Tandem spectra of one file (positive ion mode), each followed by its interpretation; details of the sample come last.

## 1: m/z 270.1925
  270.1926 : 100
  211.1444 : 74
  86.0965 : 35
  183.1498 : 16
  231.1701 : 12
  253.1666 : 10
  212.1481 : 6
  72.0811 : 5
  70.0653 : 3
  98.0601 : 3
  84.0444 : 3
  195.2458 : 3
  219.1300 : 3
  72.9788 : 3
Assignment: C12H24N5O2+; most likely C12H23N5O2 as [M+H]+. No structure assigned. Class: Carboxylic acids and derivatives. Estimated probability 0.90. Retention time: 1.8 min.
Structure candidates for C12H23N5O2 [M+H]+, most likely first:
- cyclo(L-Leu-Arg), CC(C)CC1NC(=O)C(CCCNC(=N)N)NC1=O: 48%
- CCC(C)C1NC(=O)C(CCCNC(=N)N)NC1=O (in silico): 5%
- other: 47%
Annotated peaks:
- 270.1926: C12H24N5O2+ precursor
- 253.1666: C12H21N4O2+ (NH3 lost)
- 211.1444: C11H19N2O2+ (CH5N3 lost)
- 183.1498: C10H19N2O+ (C2H5N3O lost)
- 98.0601: C5H8NO+
- 86.0965: C5H12N+
- 84.0444: C4H6NO+
- 72.0811: C4H10N+
- 70.0653: C4H8N+

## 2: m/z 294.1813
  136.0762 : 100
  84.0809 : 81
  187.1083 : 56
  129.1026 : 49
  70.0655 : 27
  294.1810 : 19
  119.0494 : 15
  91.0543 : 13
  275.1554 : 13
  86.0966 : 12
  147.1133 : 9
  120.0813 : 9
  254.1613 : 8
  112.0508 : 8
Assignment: Ion formula C15H24N3O3+; adduct and structure open. Class: Carboxylic acids and derivatives. Estimated probability 0.99. Retention time: 0.8 min.
Annotated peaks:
- 294.1810: C15H24N3O3+ precursor
- 187.1083: C8H15N2O3+
- 147.1133: C6H15N2O2+
- 136.0762: C8H10NO+
- 129.1026: C6H13N2O+
- 120.0813: C8H10N+
- 119.0494: C8H7O+
- 112.0508: C4H6N3O+
- 91.0543: C7H7+
- 86.0966: C5H12N+
- 84.0809: C5H10N+
- 70.0655: C4H8N+

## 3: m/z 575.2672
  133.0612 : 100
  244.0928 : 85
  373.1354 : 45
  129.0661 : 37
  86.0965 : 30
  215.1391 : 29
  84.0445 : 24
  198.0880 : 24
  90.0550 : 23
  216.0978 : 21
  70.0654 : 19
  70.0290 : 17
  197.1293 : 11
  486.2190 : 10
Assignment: C23H39N6O11+; most likely C23H38N6O11 as [M+H]+. No structure assigned. Estimated probability 0.98. Retention time: 2.5 min.
Annotated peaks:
- 486.2190: C20H32N5O9+ (C3H7NO2 lost)
- 373.1354: C14H21N4O8+
- 244.0928: C9H14N3O5+
- 216.0978: C8H14N3O4+
- 215.1391: C10H19N2O3+
- 198.0880: C8H12N3O3+
- 197.1293: C10H17N2O2+
- 133.0612: C4H9N2O3+
- 129.0661: C5H9N2O2+
- 90.0550: C3H8NO2+
- 86.0965: C5H12N+
- 84.0445: C4H6NO+
- 70.0654: C4H8N+
- 70.0290: C3H4NO+

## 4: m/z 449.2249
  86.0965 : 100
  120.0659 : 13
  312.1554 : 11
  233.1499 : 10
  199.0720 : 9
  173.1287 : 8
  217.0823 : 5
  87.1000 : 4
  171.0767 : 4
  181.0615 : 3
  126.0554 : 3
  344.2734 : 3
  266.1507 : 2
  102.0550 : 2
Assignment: C18H33N4O9+; most likely C18H32N4O9 as [M+H]+. No structure assigned. Class: Polypeptides. Estimated probability 0.99. Retention time: 1.6 min.
Structure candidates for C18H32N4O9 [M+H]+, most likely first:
- CCC(C)C(NC(=O)C(CO)NC(=O)C(N)CCC(=O)O)C(=O)NC(C(=O)O)C(C)O (in silico): 9%
- CC(C)CC(NC(=O)C(CO)NC(=O)C(N)CCC(=O)O)C(=O)NC(C(=O)O)C(C)O (in silico): 3%
- other: 88%
Annotated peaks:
- 312.1554: C14H22N3O5+
- 233.1499: C10H21N2O4+
- 217.0823: C8H13N2O5+
- 199.0720: C8H11N2O4+
- 173.1287: C8H17N2O2+
- 171.0767: C7H11N2O3+
- 120.0659: C4H10NO3+
- 86.0965: C5H12N+

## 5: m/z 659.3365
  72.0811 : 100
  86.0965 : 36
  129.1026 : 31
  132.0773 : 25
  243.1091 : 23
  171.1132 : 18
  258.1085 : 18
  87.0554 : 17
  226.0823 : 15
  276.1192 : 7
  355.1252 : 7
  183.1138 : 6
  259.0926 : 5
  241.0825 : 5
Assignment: C27H47N8O11+; most likely C27H46N8O11 as [M+H]+. No structure assigned. Class: Polypeptides. Estimated probability 0.97. Retention time: 2.7 min.
Annotated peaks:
- 276.1192: C10H18N3O6+
- 259.0926: C10H15N2O6+
- 258.1085: C10H16N3O5+
- 243.1091: C9H15N4O4+
- 241.0825: C10H13N2O5+
- 226.0823: C9H12N3O4+
- 183.1138: C9H15N2O2+
- 171.1132: C8H15N2O2+
- 132.0773: C4H10N3O2+
- 129.1026: C6H13N2O+
- 87.0554: C3H7N2O+
- 86.0965: C5H12N+
- 72.0811: C4H10N+

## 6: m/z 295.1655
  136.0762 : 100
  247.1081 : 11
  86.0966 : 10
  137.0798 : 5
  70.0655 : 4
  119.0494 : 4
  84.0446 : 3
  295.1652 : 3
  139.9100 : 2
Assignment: H-Tyr-Leu-OH, CC(C)CC(NC(=O)C(N)Cc1ccc(O)cc1)C(=O)O or a close isomer (C15H22N2O4, [M+H]+). Estimated probability 0.92. Retention time: 3.0 min.
Structure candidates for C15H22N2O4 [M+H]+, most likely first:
- H-Tyr-Leu-OH, CC(C)CC(NC(=O)C(N)Cc1ccc(O)cc1)C(=O)O: 39%
- H-Tyr-Ile-OH, CCC(C)C(NC(=O)C(N)Cc1ccc(O)cc1)C(=O)O: 9%
- other: 52%
Annotated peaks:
- 295.1652: C15H23N2O4+ precursor
- 247.1081: C13H15N2O3+ (C2H8O lost)
- 136.0762: C8H10NO+
- 86.0966: C5H12N+
- 70.0655: C4H8N+

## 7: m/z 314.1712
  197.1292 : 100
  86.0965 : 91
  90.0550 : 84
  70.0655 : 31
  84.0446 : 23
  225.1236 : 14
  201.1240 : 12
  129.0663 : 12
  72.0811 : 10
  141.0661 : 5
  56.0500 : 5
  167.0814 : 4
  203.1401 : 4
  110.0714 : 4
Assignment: Ion formula C14H24N3O5+; adduct and structure open. Estimated probability 1.00. Retention time: 3.2 min.
Annotated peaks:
- 225.1236: C11H17N2O3+ (C3H7NO2 lost)
- 201.1240: C9H17N2O3+
- 197.1292: C10H17N2O2+
- 167.0814: C8H11N2O2+
- 141.0661: C6H9N2O2+
- 129.0663: C5H9N2O2+
- 90.0550: C3H8NO2+
- 86.0965: C5H12N+
- 84.0446: C4H6NO+
- 72.0811: C4H10N+
- 70.0655: C4H8N+
- 56.0500: C3H6N+

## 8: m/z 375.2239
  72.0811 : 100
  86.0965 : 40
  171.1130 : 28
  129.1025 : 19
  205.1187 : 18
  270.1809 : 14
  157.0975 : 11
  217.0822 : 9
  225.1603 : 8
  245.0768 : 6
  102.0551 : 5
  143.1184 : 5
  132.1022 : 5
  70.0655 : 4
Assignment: Ion formula C16H31N4O6+; adduct and structure open. Estimated probability 0.90. Retention time: 2.4 min.
Annotated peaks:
- 270.1809: C13H24N3O3+
- 245.0768: C9H13N2O6+
- 225.1603: C12H21N2O2+
- 217.0822: C8H13N2O5+
- 205.1187: C8H17N2O4+
- 171.1130: C8H15N2O2+
- 157.0975: C7H13N2O2+
- 143.1184: C7H15N2O+
- 132.1022: C6H14NO2+
- 129.1025: C6H13N2O+
- 102.0551: C4H8NO2+
- 86.0965: C5H12N+
- 72.0811: C4H10N+
- 70.0655: C4H8N+

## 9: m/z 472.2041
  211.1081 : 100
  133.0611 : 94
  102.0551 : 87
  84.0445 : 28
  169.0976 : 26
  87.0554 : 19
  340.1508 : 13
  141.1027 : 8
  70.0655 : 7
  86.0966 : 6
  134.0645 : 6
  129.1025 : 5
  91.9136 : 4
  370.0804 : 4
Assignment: C19H30N5O9+; most likely C19H29N5O9 as [M+H]+. No structure assigned. Class: Carboxylic acids and derivatives. Estimated probability 0.94. Retention time: 2.5 min.
Annotated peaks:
- 340.1508: C15H22N3O6+
- 211.1081: C10H15N2O3+
- 169.0976: C8H13N2O2+
- 141.1027: C7H13N2O+
- 133.0611: C4H9N2O3+
- 129.1025: C6H13N2O+
- 102.0551: C4H8NO2+
- 87.0554: C3H7N2O+
- 86.0966: C5H12N+
- 84.0445: C4H6NO+
- 70.0655: C4H8N+

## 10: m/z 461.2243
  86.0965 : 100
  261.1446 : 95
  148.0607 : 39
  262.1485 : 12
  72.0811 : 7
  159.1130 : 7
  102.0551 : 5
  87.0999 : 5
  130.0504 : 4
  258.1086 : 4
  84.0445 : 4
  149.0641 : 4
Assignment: C19H33N4O9+; most likely C19H32N4O9 as [M+H]+. No structure assigned. Estimated probability 0.99. Retention time: 0.8 min.
Annotated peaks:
- 261.1446: C11H21N2O5+
- 258.1086: C10H16N3O5+
- 159.1130: C7H15N2O2+
- 148.0607: C5H10NO4+
- 130.0504: C5H8NO3+
- 102.0551: C4H8NO2+
- 86.0965: C5H12N+
- 72.0811: C4H10N+

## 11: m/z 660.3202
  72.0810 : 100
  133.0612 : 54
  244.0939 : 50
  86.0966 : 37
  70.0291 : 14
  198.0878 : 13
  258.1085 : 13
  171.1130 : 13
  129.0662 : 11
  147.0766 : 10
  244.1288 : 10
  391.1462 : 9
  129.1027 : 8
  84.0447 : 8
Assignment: C27H46N7O12+; most likely C27H45N7O12 as [M+H]+. No structure assigned. Estimated probability 0.93. Retention time: 2.9 min.
Annotated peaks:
- 391.1462: C14H23N4O9+
- 258.1085: C10H16N3O5+
- 244.1288: C10H18N3O4+
- 198.0878: C8H12N3O3+
- 171.1130: C8H15N2O2+
- 147.0766: C5H11N2O3+
- 133.0612: C4H9N2O3+
- 129.1027: C6H13N2O+
- 129.0662: C5H9N2O2+
- 86.0966: C5H12N+
- 84.0447: C4H6NO+
- 72.0810: C4H10N+
- 70.0291: C3H4NO+

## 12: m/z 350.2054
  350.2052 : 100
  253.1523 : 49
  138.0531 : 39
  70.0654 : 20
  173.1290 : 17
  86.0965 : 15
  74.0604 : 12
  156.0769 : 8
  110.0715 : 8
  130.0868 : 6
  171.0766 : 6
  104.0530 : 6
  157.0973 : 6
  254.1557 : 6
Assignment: C16H29N3NaO4+; most likely C16H29N3O4 as [M+Na]+. No structure assigned. Estimated probability 0.93. Retention time: 2.9 min.
Annotated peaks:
- 350.2052: C16H29N3NaO4+ precursor
- 253.1523: C11H22N2NaO3+ (C5H7NO lost)
- 173.1290: C8H17N2O2+
- 171.0766: C7H11N2O3+
- 157.0973: C7H13N2O2+
- 156.0769: C6H10N3O2+
- 138.0531: C5H9NNaO2+
- 130.0868: C6H12NO2+
- 110.0715: C5H8N3+
- 86.0965: C5H12N+
- 74.0604: C3H8NO+
- 70.0654: C4H8N+

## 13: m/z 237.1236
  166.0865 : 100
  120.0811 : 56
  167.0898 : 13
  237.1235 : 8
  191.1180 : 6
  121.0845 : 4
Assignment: C12H17N2O3+; most likely C12H16N2O3 as [M+H]+. No structure assigned. Estimated probability 0.98. Retention time: 2.1 min.
Structure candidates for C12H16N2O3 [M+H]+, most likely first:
- Ala-phe, CC(N)C(=O)NC(Cc1ccccc1)C(=O)O: 30%
- other: 70%
Annotated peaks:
- 237.1235: C12H17N2O3+ precursor
- 191.1180: C11H15N2O+ (CH2O2 lost)
- 166.0865: C9H12NO2+ (C3H5NO lost)
- 120.0811: C8H10N+

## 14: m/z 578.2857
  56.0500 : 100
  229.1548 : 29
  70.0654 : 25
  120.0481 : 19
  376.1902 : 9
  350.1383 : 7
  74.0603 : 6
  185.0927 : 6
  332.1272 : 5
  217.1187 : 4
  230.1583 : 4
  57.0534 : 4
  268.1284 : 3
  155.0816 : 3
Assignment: C24H44N5O9S+; most likely C24H43N5O9S as [M+H]+. No structure assigned. Estimated probability 0.99. Retention time: 2.9 min.
Structure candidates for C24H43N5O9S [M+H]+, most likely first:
- CC(C)CC(NC(=O)C1CCCN1C(=O)C(CCS(C)=O)NC(=O)C(NC(=O)C(N)C(C)O)C(C)O)C(=O)O (in silico): 10%
- CCC(C)C(NC(=O)C1CCCN1C(=O)C(CCS(C)=O)NC(=O)C(NC(=O)C(N)C(C)O)C(C)O)C(=O)O (in silico): 3%
- other: 87%
Annotated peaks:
- 376.1902: C16H30N3O5S+
- 350.1383: C13H24N3O6S+
- 332.1272: C13H22N3O5S+
- 229.1548: C11H21N2O3+
- 185.0927: C8H13N2O3+
- 120.0481: C4H10NOS+
- 74.0603: C3H8NO+
- 70.0654: C4H8N+
- 56.0500: C3H6N+

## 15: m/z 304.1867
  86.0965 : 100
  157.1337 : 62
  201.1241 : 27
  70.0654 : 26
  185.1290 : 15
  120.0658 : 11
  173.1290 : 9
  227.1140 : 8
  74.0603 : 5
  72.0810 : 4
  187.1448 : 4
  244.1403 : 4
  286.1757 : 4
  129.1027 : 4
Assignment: C13H26N3O5+; most likely C13H25N3O5 as [M+H]+. No structure assigned. Class: Polypeptides. Estimated probability 0.96. Retention time: 1.2 min.
Annotated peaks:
- 201.1241: C9H17N2O3+
- 187.1448: C9H19N2O2+
- 185.1290: C9H17N2O2+
- 173.1290: C8H17N2O2+
- 157.1337: C8H17N2O+
- 120.0658: C4H10NO3+
- 86.0965: C5H12N+
- 74.0603: C3H8NO+
- 72.0810: C4H10N+
- 70.0654: C4H8N+

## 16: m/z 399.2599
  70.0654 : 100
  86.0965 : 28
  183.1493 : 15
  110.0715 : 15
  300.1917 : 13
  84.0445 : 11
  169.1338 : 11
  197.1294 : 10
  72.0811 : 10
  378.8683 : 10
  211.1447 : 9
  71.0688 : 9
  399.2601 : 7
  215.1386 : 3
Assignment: C19H35N4O5+; most likely C19H34N4O5 as [M+H]+. No structure assigned. Estimated probability 0.96. Retention time: 3.1 min.
Annotated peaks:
- 399.2601: C19H35N4O5+ precursor
- 300.1917: C14H26N3O4+ (C5H9NO lost)
- 211.1447: C11H19N2O2+
- 197.1294: C10H17N2O2+
- 183.1493: C10H19N2O+
- 169.1338: C9H17N2O+
- 110.0715: C5H8N3+
- 86.0965: C5H12N+
- 84.0445: C4H6NO+
- 72.0811: C4H10N+
- 70.0654: C4H8N+

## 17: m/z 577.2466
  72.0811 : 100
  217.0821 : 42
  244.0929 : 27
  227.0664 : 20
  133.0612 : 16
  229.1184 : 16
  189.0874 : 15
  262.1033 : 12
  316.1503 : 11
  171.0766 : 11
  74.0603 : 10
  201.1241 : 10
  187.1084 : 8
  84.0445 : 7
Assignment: C22H37N6O12+; most likely C22H36N6O12 as [M+H]+. No structure assigned. Estimated probability 0.91. Retention time: 0.7 min.
Structure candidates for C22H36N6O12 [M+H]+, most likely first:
- CC(C)C(NC(=O)C(CC(=O)O)NC(=O)C(N)C(C)O)C(=O)NC(CCC(=O)O)C(=O)NC(CC(N)=O)C(=O)O (in silico): 10%
- other: 90%
Annotated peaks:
- 316.1503: C13H22N3O6+
- 262.1033: C9H16N3O6+
- 244.0929: C9H14N3O5+
- 229.1184: C10H17N2O4+
- 227.0664: C9H11N2O5+
- 217.0821: C8H13N2O5+
- 201.1241: C9H17N2O3+
- 189.0874: C7H13N2O4+
- 187.1084: C8H15N2O3+
- 171.0766: C7H11N2O3+
- 133.0612: C4H9N2O3+
- 84.0445: C4H6NO+
- 74.0603: C3H8NO+
- 72.0811: C4H10N+

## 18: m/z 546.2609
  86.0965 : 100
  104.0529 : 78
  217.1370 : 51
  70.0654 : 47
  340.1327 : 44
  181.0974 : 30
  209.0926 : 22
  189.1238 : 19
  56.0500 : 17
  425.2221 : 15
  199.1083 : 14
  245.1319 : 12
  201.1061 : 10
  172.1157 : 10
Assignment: C23H40N5O8S+; most likely C23H39N5O8S as [M+H]+. No structure assigned. Estimated probability 0.97. Retention time: 3.4 min.
Structure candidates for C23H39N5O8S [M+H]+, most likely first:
- CSCCC(NC(=O)C1CCCN1C(=O)C(N)CCC(=O)O)C(=O)NC(CC(C)C)C(=O)NCC(=O)O (in silico): 12%
- CCC(C)C(NC(=O)C(CCSC)NC(=O)C1CCCN1C(=O)C(N)CCC(=O)O)C(=O)NCC(=O)O (in silico): 4%
- other: 84%
Annotated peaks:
- 340.1327: C15H22N3O4S+
- 245.1319: C11H21N2O2S+
- 217.1370: C10H21N2OS+
- 209.0926: C10H13N2O3+
- 201.1061: C9H17N2OS+
- 199.1083: C9H15N2O3+
- 189.1238: C8H17N2O3+
- 181.0974: C9H13N2O2+
- 172.1157: C9H18NS+
- 104.0529: C4H10NS+
- 86.0965: C5H12N+
- 70.0654: C4H8N+
- 56.0500: C3H6N+

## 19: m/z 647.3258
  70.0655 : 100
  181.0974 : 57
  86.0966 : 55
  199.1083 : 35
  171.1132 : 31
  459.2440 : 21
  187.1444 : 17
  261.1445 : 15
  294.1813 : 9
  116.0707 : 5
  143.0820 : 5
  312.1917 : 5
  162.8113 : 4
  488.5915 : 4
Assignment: C27H47N6O12+; most likely C27H46N6O12 as [M+H]+. No structure assigned. Estimated probability 0.98. Retention time: 3.0 min.
Annotated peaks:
- 459.2440: C19H39O12+
- 312.1917: C15H26N3O4+
- 294.1813: C15H24N3O3+
- 261.1445: C11H21N2O5+
- 199.1083: C9H15N2O3+
- 187.1444: C9H19N2O2+
- 181.0974: C9H13N2O2+
- 171.1132: C8H15N2O2+
- 143.0820: C6H11N2O2+
- 116.0707: C5H10NO2+
- 86.0966: C5H12N+
- 70.0655: C4H8N+

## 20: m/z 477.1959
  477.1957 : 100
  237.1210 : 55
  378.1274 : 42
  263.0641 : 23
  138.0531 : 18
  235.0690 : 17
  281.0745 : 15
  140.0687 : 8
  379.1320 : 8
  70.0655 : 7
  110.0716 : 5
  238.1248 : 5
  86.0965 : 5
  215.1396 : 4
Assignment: C20H30N4NaO8+; most likely C20H30N4O8 as [M+Na]+. No structure assigned. Estimated probability 0.93. Retention time: 3.1 min.
Structure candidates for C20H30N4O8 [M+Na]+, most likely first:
- CC(C)C(NC(=O)C1CCCN1C(=O)C(CCC(=O)O)NC(=O)C1CCC(=O)N1)C(=O)O (in silico): 21%
- other: 79%
Annotated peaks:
- 477.1957: C20H30N4NaO8+ precursor
- 378.1274: C15H21N3NaO7+ (C5H9NO lost)
- 281.0745: C10H14N2NaO6+
- 263.0641: C10H12N2NaO5+
- 237.1210: C10H18N2NaO3+
- 235.0690: C9H12N2NaO4+
- 215.1396: C10H19N2O3+
- 140.0687: C5H11NNaO2+
- 138.0531: C5H9NNaO2+
- 110.0716: C5H8N3+
- 86.0965: C5H12N+
- 70.0655: C4H8N+

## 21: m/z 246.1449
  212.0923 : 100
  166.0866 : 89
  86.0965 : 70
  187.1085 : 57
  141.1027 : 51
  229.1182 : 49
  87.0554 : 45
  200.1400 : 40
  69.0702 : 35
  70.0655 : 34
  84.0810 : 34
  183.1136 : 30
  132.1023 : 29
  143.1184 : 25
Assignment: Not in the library, but it fragments like aspartylleucine (CC(C)CC(NC(=O)C(N)CC(=O)O)C(=O)O) offset by -0.9840 = +HN -O. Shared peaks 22, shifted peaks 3. Formula C10H19N3O4, [M+H]+. Treat the relationship as a lead only. Retention time: 1.1 min.
Annotated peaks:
- 229.1182: C10H17N2O4+ (NH3 lost)
- 200.1400: C9H18N3O2+ (CH2O2 lost)
- 187.1085: C8H15N2O3+ (C2H5NO lost)
- 183.1136: C9H15N2O2+ (CH5NO2 lost)
- 166.0866: C9H12NO2+ (CH8N2O2 lost)
- 143.1184: C7H15N2O+
- 141.1027: C7H13N2O+
- 132.1023: C6H14NO2+
- 87.0554: C3H7N2O+
- 86.0965: C5H12N+
- 84.0810: C5H10N+
- 70.0655: C4H8N+
- 69.0702: C5H9+

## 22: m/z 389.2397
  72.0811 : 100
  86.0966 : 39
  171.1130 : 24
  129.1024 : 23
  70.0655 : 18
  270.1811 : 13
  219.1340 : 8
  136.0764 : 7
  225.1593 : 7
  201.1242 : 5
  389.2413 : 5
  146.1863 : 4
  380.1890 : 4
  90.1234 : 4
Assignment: C17H33N4O6+; most likely C17H32N4O6 as [M+H]+. No structure assigned. Class: Polypeptides. Estimated probability 0.95. Retention time: 2.7 min.
Structure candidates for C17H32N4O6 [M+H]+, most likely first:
- CCC(C)C(NC(=O)CN)C(=O)NC(C(=O)NC(C(=O)O)C(C)O)C(C)C (in silico): 13%
- other: 87%
Annotated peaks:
- 389.2413: C17H33N4O6+ precursor
- 270.1811: C13H24N3O3+
- 225.1593: C12H21N2O2+
- 219.1340: C9H19N2O4+
- 201.1242: C9H17N2O3+
- 171.1130: C8H15N2O2+
- 136.0764: C8H10NO+
- 129.1024: C6H13N2O+
- 86.0966: C5H12N+
- 72.0811: C4H10N+
- 70.0655: C4H8N+

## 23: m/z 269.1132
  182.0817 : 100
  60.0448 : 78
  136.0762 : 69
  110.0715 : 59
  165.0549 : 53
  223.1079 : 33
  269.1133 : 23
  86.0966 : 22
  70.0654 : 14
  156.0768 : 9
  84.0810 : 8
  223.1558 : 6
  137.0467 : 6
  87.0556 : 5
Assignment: [M+H]+ of C12H16N2O5. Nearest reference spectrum Ser-Tyr, NC(CO)C(=O)NC(Cc1ccc(O)cc1)C(=O)O; the fit is partial, so an isomer is as likely. Retention time: 0.9 min.
Annotated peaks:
- 269.1133: C12H17N2O5+ precursor
- 223.1079: C11H15N2O3+ (CH2O2 lost)
- 182.0817: C9H12NO3+ (C3H5NO2 lost)
- 165.0549: C9H9O3+
- 136.0762: C8H10NO+
- 87.0556: C3H7N2O+
- 60.0448: C2H6NO+

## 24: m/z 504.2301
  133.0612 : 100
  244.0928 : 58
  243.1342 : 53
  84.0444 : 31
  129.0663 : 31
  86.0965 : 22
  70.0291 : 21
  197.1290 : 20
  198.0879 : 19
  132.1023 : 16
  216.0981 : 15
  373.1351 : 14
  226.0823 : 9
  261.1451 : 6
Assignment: C20H34N5O10+; most likely C20H33N5O10 as [M+H]+. No structure assigned. Estimated probability 0.97. Retention time: 2.6 min.
Annotated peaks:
- 373.1351: C14H21N4O8+
- 261.1451: C11H21N2O5+
- 244.0928: C9H14N3O5+
- 243.1342: C11H19N2O4+
- 226.0823: C9H12N3O4+
- 216.0981: C8H14N3O4+
- 198.0879: C8H12N3O3+
- 197.1290: C10H17N2O2+
- 133.0612: C4H9N2O3+
- 132.1023: C6H14NO2+
- 129.0663: C5H9N2O2+
- 86.0965: C5H12N+
- 84.0444: C4H6NO+
- 70.0291: C3H4NO+

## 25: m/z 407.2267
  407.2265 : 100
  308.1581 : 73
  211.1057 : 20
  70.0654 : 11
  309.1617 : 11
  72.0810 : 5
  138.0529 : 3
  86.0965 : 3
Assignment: C18H32N4NaO5+; most likely C18H32N4O5 as [M+Na]+. No structure assigned. Estimated probability 0.96. Retention time: 3.4 min.
Structure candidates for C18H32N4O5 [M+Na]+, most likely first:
- CCC(C)C(N)C(=O)NCC(=O)N1CCCC1C(=O)NC(C(=O)O)C(C)C (in silico): 12%
- CC(C)CC(N)C(=O)NCC(=O)N1CCCC1C(=O)NC(C(=O)O)C(C)C (in silico): 12%
- other: 76%
Annotated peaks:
- 407.2265: C18H32N4NaO5+ precursor
- 308.1581: C13H23N3NaO4+ (C5H9NO lost)
- 211.1057: C8H16N2NaO3+
- 138.0529: C5H9NNaO2+
- 86.0965: C5H12N+
- 72.0810: C4H10N+
- 70.0654: C4H8N+

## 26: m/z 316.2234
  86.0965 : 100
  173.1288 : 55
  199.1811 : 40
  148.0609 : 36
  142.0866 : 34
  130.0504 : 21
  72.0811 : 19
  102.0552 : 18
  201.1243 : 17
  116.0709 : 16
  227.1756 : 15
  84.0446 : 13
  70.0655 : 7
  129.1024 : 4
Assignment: C15H30N3O4+; most likely C15H29N3O4 as [M+H]+. No structure assigned. Estimated probability 0.92. Retention time: 2.8 min.
Annotated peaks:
- 227.1756: C12H23N2O2+ (C3H7NO2 lost)
- 201.1243: C9H17N2O3+
- 199.1811: C11H23N2O+
- 173.1288: C8H17N2O2+
- 148.0609: C5H10NO4+
- 142.0866: C7H12NO2+
- 130.0504: C5H8NO3+
- 116.0709: C5H10NO2+
- 102.0552: C4H8NO2+
- 86.0965: C5H12N+
- 84.0446: C4H6NO+
- 72.0811: C4H10N+
- 70.0655: C4H8N+

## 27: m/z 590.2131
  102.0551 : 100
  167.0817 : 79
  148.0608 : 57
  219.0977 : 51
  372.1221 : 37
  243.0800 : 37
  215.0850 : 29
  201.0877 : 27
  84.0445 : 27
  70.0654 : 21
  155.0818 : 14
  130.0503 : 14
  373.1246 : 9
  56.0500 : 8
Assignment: C23H36N5O11S+; most likely C23H35N5O11S as [M+H]+. No structure assigned. Estimated probability 0.98. Retention time: 3.0 min.
Structure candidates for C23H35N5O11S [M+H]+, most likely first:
- CSCCC(NC(=O)C1CCC(=O)N1)C(=O)NC(CCC(=O)O)C(=O)NC(C)C(=O)NC(CCC(=O)O)C(=O)O (in silico): 23%
- other: 77%
Annotated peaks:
- 372.1221: C15H22N3O6S+
- 219.0977: C8H15N2O5+
- 201.0877: C8H13N2O4+
- 167.0817: C8H11N2O2+
- 155.0818: C7H11N2O2+
- 148.0608: C5H10NO4+
- 130.0503: C5H8NO3+
- 102.0551: C4H8NO2+
- 84.0445: C4H6NO+
- 70.0654: C4H8N+
- 56.0500: C3H6N+

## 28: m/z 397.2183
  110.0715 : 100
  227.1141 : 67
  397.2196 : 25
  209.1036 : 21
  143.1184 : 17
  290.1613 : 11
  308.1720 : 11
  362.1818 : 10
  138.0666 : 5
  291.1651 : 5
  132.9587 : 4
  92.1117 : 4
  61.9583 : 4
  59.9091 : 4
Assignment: C17H29N6O5+; most likely C17H28N6O5 as [M+H]+. No structure assigned. Estimated probability 0.98. Retention time: 1.5 min.
Structure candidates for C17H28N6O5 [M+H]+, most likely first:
- CC(C)CC(NC(=O)CN)C(=O)NC(Cc1cnc[nH]1)C(=O)NC(C)C(=O)O (in silico): 12%
- CCC(C)C(NC(=O)CN)C(=O)NC(Cc1cnc[nH]1)C(=O)NC(C)C(=O)O (in silico): 10%
- other: 78%
Annotated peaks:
- 397.2196: C17H29N6O5+ precursor
- 362.1818: C17H24N5O4+ (H2O + NH3 lost)
- 308.1720: C14H22N5O3+ (C3H7NO2 lost)
- 290.1613: C14H20N5O2+
- 227.1141: C9H15N4O3+
- 209.1036: C9H13N4O2+
- 143.1184: C7H15N2O+
- 138.0666: C6H8N3O+
- 110.0715: C5H8N3+

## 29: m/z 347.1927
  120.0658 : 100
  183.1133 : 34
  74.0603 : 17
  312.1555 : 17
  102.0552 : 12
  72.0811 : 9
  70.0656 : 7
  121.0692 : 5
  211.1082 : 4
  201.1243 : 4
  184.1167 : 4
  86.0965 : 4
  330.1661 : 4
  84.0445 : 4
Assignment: C14H27N4O6+; most likely C14H23N3O6 as [M+NH4]+. No structure assigned. Estimated probability 0.72. Retention time: 1.8 min.
Annotated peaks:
- 312.1555: C14H22N3O5+ (H2O + NH3 lost)
- 211.1082: C10H15N2O3+
- 201.1243: C9H17N2O3+
- 183.1133: C9H15N2O2+
- 120.0658: C4H10NO3+
- 102.0552: C4H8NO2+
- 74.0603: C3H8NO+
- 72.0811: C4H10N+
- 70.0656: C4H8N+

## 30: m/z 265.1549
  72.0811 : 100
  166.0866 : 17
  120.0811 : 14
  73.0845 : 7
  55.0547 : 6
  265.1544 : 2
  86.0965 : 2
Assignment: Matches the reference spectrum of Valylphenylalanine. Formula C14H20N2O3, ion [M+H]+, structure CC(C)C(N)C(=O)NC(Cc1ccccc1)C(=O)O. Retention time: 3.0 min.
Annotated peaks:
- 265.1544: C14H21N2O3+ precursor
- 166.0866: C9H12NO2+ (*NC(Cc1ccccc1)C(=O)O)
- 120.0811: C8H10N+ phenylalanine immonium
- 86.0965: C5H12N+
- 72.0811: C4H10N+ valine immonium
- 55.0547: C4H7+

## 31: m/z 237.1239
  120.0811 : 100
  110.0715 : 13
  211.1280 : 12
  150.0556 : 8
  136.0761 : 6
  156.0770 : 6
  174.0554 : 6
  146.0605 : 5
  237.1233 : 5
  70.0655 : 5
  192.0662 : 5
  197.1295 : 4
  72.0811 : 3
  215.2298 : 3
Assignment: C12H17N2O3+; most likely C12H16N2O3 as [M+H]+. No structure assigned. Estimated probability 0.91. Retention time: 1.4 min.
Annotated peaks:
- 237.1233: C12H17N2O3+ precursor
- 192.0662: C10H10NO3+ (C2H7N lost)
- 174.0554: C10H8NO2+ (C2H9NO lost)
- 150.0556: C8H8NO2+ (C4H9NO lost)
- 146.0605: C9H8NO+ (C3H9NO2 lost)
- 136.0761: C8H10NO+
- 120.0811: C8H10N+
- 70.0655: C4H8N+

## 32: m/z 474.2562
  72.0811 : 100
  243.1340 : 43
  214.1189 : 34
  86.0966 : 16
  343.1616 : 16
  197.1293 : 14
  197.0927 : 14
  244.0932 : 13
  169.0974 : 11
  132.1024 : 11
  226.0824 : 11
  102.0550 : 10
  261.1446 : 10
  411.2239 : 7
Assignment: C20H36N5O8+; most likely C20H35N5O8 as [M+H]+. No structure assigned. Estimated probability 0.98. Retention time: 2.9 min.
Structure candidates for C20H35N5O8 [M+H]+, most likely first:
- CC(C)CC(NC(=O)C(CCC(=O)O)NC(=O)C(CC(N)=O)NC(=O)C(N)C(C)C)C(=O)O (in silico): 10%
- CCC(C)C(NC(=O)C(CCC(=O)O)NC(=O)C(CC(N)=O)NC(=O)C(N)C(C)C)C(=O)O (in silico): 5%
- other: 85%
Annotated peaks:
- 411.2239: C19H31N4O6+ (CH5NO2 lost)
- 343.1616: C14H23N4O6+
- 261.1446: C11H21N2O5+
- 244.0932: C9H14N3O5+
- 243.1340: C11H19N2O4+
- 226.0824: C9H12N3O4+
- 214.1189: C9H16N3O3+
- 197.1293: C10H17N2O2+
- 197.0927: C9H13N2O3+
- 169.0974: C8H13N2O2+
- 132.1024: C6H14NO2+
- 102.0550: C4H8NO2+
- 86.0966: C5H12N+
- 72.0811: C4H10N+

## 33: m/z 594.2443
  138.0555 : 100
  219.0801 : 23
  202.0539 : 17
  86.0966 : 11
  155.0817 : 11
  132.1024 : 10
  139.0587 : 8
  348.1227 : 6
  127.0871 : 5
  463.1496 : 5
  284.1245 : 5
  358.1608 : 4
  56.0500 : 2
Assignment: C23H40N5O11S+; most likely C23H39N5O11S as [M+H]+. No structure assigned. Estimated probability 0.93. Retention time: 2.7 min.
Annotated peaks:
- 463.1496: C17H27N4O9S+
- 348.1227: C13H22N3O6S+
- 284.1245: C12H18N3O5+
- 202.0539: C8H12NO3S+
- 155.0817: C7H11N2O2+
- 138.0555: C7H8NO2+
- 132.1024: C6H14NO2+
- 127.0871: C6H11N2O+
- 86.0966: C5H12N+

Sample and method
Source: Staphylococcus aureus
Instrument: Q Exactive
Preparation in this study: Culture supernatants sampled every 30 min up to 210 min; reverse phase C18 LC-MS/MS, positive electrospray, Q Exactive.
Material: culture supernatant
Time: 060 min
Method: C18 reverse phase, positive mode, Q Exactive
Medium: cation-adjusted Mueller-Hinton broth
Study: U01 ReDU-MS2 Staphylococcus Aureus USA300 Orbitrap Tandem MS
Keywords: RPMI, CA-MHB, Exo-metabolomics
